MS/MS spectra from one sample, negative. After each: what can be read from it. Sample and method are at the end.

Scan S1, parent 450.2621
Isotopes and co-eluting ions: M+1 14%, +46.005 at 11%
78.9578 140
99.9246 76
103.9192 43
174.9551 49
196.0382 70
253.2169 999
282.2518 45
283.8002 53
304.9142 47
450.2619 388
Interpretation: Lipid: LPE 16:1 (C21H42NO7P, [M-H]-). Retention 17 s. Energy setting: 40.
Fragment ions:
- 450.2619 = C21H41NO7P- precursor
- 253.2169 = C16H29O2-
- 78.9578 = O3P-

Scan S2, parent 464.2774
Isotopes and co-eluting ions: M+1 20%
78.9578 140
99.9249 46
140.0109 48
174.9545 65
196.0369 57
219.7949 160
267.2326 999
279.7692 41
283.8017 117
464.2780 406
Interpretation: [M-H]- of LPE 17:1, C22H44NO7P (rule-based lipid annotation). Double-bond position and branching are not determined. Retention 38 s. Energy setting: 40.
Fragment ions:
- 464.2780 = C22H43NO7P- precursor
- 267.2326 = C17H31O2-
- 196.0369 = C5H11NO5P-
- 140.0109 = C2H7NO4P-
- 78.9578 = O3P-

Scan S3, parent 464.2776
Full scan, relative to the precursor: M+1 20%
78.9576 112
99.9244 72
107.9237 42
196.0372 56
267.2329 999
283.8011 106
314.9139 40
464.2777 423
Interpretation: lysophosphatidylethanolamine; LPE 17:1; C22H44NO7P; [M-H]-. The chain is known only by its carbons and double bonds. Retention 61 s. Energy setting: 40.
Fragment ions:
- 464.2777 = C22H43NO7P- precursor
- 267.2329 = C17H31O2-
- 196.0372 = C5H11NO5P-
- 78.9576 = O3P-

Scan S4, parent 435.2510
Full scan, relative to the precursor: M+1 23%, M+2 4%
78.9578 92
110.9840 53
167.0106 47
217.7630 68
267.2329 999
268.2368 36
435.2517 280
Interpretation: Lipid LPA 18:1 (C21H41O7P, [M-H]-); chains and positions are not fixed. (p = 0.94). Retention 320 s. Energy setting: 40.
Fragment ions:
- 435.2517 = C21H40O7P- precursor
- 267.2329 = C17H31O2-
- 167.0106 = C4H8O5P-
- 110.9840 = CH4O4P-
- 78.9578 = O3P-

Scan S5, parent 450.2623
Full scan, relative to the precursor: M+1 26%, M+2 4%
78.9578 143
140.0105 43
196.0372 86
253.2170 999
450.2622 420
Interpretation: Fragments are those of a lysophosphatidylethanolamine. Mass fits LPE 16:1, C21H42NO7P, as [M-H]-. Retention 526 s. Energy setting: 40.
Fragment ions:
- 450.2622 = C21H41NO7P- precursor
- 253.2170 = C16H29O2-
- 196.0372 = C5H11NO5P-
- 140.0105 = C2H7NO4P-
- 78.9578 = O3P-

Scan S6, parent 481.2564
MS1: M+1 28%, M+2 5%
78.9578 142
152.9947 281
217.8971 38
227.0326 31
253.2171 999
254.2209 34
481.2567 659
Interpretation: lysophosphatidylglycerol; LPG 16:1; C22H43O9P; [M-H]-. Retention 539 s. Energy setting: 40.
Fragment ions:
- 481.2567 = C22H42O9P- precursor
- 253.2171 = C16H29O2-
- 152.9947 = C3H6O5P-
- 78.9578 = O3P-

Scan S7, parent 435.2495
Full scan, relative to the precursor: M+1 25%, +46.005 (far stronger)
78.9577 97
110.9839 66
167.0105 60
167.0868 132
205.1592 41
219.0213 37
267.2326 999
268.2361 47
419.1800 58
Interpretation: Lipid LPA 18:1 (C21H41O7P, [M-H]-); chains and positions are not fixed. (p = 0.92). Retention 546 s. Energy setting: 40.
Fragment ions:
- 267.2326 = C17H31O2-
- 205.1592 = C14H21O-
- 167.0868 = C13H11-
- 167.0105 = C4H8O5P-
- 110.9839 = CH4O4P-
- 78.9577 = O3P-

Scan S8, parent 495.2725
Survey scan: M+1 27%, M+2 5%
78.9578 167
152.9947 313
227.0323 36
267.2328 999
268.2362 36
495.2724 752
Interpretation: Lipid: LPG 17:1 (C23H45O9P, [M-H]-). Retention 585 s. Energy setting: 40.
Fragment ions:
- 495.2724 = C23H44O9P- precursor
- 267.2328 = C17H31O2-
- 152.9947 = C3H6O5P-
- 78.9578 = O3P-

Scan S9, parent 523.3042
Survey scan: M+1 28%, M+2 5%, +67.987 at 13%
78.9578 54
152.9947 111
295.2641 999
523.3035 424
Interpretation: lysophosphatidylglycerol; LPG 19:1; C25H49O9P; [M-H]-. Retention 675 s. Energy setting: 40.
Fragment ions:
- 523.3035 = C25H48O9P- precursor
- 295.2641 = C19H35O2-
- 152.9947 = C3H6O5P-
- 78.9578 = O3P-

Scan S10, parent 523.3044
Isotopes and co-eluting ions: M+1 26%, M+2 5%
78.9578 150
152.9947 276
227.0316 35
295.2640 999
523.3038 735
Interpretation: Lipid: LPG 19:1 (C25H49O9P, [M-H]-). Retention 707 s. Energy setting: 40.
Fragment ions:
- 523.3038 = C25H48O9P- precursor
- 295.2640 = C19H35O2-
- 152.9947 = C3H6O5P-
- 78.9578 = O3P-

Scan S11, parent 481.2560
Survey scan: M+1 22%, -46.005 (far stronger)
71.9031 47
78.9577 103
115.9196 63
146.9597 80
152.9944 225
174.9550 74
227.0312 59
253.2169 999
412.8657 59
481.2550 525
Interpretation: Level 3: LPG 16:1 | C22H43O9P | [M-H]-. Retention 708 s. Energy setting: 40.
Fragment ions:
- 481.2550 = C22H42O9P- precursor
- 253.2169 = C16H29O2-
- 227.0312 = C6H12O7P-
- 152.9944 = C3H6O5P-
- 78.9577 = O3P-

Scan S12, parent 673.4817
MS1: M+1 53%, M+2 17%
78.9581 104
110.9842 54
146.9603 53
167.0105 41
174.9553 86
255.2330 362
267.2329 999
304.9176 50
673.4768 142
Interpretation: C37H70O8P-; most likely C37H71O8P as [M-H]-. No structure assigned. Likely class: Glycerophospholipids. (p = 0.97). Retention 709 s. Energy setting: 40.
Fragment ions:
- 673.4768 = C37H70O8P- precursor
- 267.2329 = C17H31O2-
- 255.2330 = C16H31O2-
- 167.0105 = C4H8O5P-
- 110.9842 = CH4O4P-
- 78.9581 = O3P-
Possible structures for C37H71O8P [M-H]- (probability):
- CCCCCCCC=CCCCCCCCC(=O)OC(COC(=O)CCCCCCCCCCCCCCC)COP(=O)(O)OC (16%)
- not listed (84%)

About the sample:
Source: Edwardsiella tarda
MS platform: Agilent 6470A
Run details: medium: M9 minimal medium; treatment: control (no arginine); time: 5 h; material: Bacterial cells; strain: ATCC 15947; chromatography: Normal phase; Agilent ZORBAX Eclipse Plus C18 (100 x 2.1 mm, 3.5 µm)
Data set: Impact of Exogenous Arginine Addition on the Bacterial Metabolome
